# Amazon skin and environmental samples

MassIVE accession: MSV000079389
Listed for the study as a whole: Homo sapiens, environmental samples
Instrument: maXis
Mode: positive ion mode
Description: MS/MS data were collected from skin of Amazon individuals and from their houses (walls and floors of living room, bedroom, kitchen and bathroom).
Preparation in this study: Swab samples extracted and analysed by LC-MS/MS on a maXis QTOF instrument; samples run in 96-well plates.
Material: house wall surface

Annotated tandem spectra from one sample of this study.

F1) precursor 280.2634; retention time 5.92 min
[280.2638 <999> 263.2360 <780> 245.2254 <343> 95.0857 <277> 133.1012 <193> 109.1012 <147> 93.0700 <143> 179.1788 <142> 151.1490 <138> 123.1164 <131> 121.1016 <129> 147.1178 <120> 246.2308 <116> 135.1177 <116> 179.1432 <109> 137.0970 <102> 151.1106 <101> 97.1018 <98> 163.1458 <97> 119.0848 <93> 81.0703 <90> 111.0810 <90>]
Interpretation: Ion formula C18H34NO+; adduct and structure open. Estimated probability 1.00.
Peak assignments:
  81.0703 C6H9+
  93.0700 C7H9+
  95.0857 C7H11+
  97.1018 C7H13+
  109.1012 C8H13+
  111.0810 C7H11O+
  119.0848 C9H11+
  121.1016 C9H13+
  123.1164 C9H15+
  133.1012 C10H13+
  135.1177 C10H15+
  137.0970 C9H13O+
  147.1178 C11H15+
  151.1490 C11H19+
  179.1432 C12H19O+
  179.1788 C13H23+
  245.2254 C18H29+ loss of H2O + NH3
  263.2360 C18H31O+ loss of NH3
  280.2638 C18H34NO+ (precursor)

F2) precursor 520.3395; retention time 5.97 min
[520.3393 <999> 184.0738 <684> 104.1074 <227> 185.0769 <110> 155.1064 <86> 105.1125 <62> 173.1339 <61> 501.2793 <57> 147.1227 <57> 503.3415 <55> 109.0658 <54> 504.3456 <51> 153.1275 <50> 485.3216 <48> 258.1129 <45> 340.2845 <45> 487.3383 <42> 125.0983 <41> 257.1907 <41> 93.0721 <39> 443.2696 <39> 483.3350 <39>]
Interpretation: Lipid: LPC 18:2 (C26H50NO7P, [M+H]+). The chain is known only by its carbons and double bonds.
Peak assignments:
  104.1074 C5H14NO+
  109.0658 C7H9O+
  153.1275 C10H17O+
  155.1064 C9H15O2+
  184.0738 C5H15NO4P+
  257.1907 C18H25O+
  258.1129 C15H16NO3+
  340.2845 C20H38NO3+
  520.3393 C26H51NO7P+ (precursor)

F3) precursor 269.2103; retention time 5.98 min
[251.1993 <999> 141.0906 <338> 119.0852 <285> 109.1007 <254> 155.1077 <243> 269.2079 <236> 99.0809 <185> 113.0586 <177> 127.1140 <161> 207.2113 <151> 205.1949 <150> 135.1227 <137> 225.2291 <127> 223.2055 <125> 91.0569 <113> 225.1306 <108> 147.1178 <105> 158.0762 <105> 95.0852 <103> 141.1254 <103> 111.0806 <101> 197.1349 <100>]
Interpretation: Ion formula probably C16H29O3+. Estimated probability 0.59.
Peak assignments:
  95.0852 C7H11+
  99.0809 C6H11O+
  109.1007 C8H13+
  111.0806 C7H11O+
  119.0852 C9H11+
  141.0906 C8H13O2+
  147.1178 C11H15+
  155.1077 C9H15O2+
  205.1949 C15H25+ loss of CH2O2 + H2O
  207.2113 C15H27+ loss of CH2O3
  223.2055 C15H27O+ loss of CH2O2
  251.1993 C16H27O2+ loss of H2O

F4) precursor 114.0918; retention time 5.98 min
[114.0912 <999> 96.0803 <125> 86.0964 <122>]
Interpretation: Ion formula C6H12NO+; adduct and structure open. Estimated probability 0.99.
Peak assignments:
  86.0964 C5H12N+ loss of CO
  96.0803 C6H10N+ loss of H2O
  114.0912 C6H12NO+ (precursor)

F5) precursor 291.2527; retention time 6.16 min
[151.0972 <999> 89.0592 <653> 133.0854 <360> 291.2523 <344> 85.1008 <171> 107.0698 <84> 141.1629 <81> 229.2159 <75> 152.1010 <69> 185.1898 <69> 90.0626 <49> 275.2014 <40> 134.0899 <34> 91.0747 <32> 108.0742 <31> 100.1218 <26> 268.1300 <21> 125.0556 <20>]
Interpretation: Ion C16H35O4+, likely [M+H]+ of C16H34O4; structure open. Class: Organooxygen compounds. Estimated probability 0.93.
Chance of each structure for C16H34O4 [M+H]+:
  2-[2-(2-decoxyethoxy)ethoxy]ethanol, CCCCCCCCCCOCCOCCOCCO, p=30%
  2-[2-[2-(8-methylnonoxy)ethoxy]ethoxy]ethanol, CC(C)CCCCCCCOCCOCCOCCO, p=16%
  2-[2-[2-(7-methylnonoxy)ethoxy]ethoxy]ethanol, CCC(C)CCCCCCOCCOCCOCCO, p=6%
  2-[2-[2-(3-methylnonoxy)ethoxy]ethoxy]ethanol, CCCCCCC(C)CCOCCOCCOCCO, p=6%
  none of these, p=42%
Peak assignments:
  85.1008 C6H13+
  107.0698 C4H11O3+
  141.1629 C10H21+
  151.0972 C6H15O4+
  185.1898 C12H25O+
  229.2159 C14H29O2+ loss of C2H6O2
  291.2523 C16H35O4+ (precursor)
